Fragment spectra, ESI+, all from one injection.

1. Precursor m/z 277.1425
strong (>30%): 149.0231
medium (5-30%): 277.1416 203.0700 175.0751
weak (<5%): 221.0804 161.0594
Peaks explained: 175.0751 C11H11O2+, 149.0231 C8H5O3+. Likely formula C16H20O4 ([M+H]+, ion C16H21O4+). Estimated probability 0.70. It comes off at 235 s.

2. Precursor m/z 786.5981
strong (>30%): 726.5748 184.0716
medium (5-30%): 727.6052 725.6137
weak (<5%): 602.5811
Lipid: PC 36:2 (C44H84NO8P, [M+H]+). It comes off at 1230 s.

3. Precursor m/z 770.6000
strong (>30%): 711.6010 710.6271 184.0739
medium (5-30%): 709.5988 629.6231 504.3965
Main product ions: 629.6231 C43H81O2+, 184.0739 C5H15NO4P+. Level 3: PC O-36:3 | C44H84NO7P | [M+H]+. It comes off at 1294 s.

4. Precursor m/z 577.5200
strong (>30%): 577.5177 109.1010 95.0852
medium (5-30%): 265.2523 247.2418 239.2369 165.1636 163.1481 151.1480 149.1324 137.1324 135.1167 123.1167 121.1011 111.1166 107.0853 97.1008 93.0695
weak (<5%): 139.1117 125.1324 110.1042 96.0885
Fragments: 135.1167 C10H15+, 123.1167 C9H15+, 121.1011 C9H13+, 109.1010 C8H13+, 97.1008 C7H13+, 95.0852 C7H11+. Likely formula C37H70O5 ([M+H-H2O]+, ion C37H69O4+). Estimated probability 0.95. It comes off at 1666 s.

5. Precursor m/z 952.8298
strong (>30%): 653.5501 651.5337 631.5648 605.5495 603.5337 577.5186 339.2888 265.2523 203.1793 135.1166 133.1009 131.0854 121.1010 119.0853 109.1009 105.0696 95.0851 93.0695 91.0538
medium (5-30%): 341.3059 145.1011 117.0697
The ion is C61H110NO6+. Estimated probability 1.00. It comes off at 1691 s.

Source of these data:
MS platform: LTQ Velos ETD
Preparation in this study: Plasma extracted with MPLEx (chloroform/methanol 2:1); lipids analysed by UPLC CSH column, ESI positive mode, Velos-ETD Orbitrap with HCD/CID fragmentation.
Method: LC-MS/MS lipidomics, positive mode
Run type: pooled QC
Study: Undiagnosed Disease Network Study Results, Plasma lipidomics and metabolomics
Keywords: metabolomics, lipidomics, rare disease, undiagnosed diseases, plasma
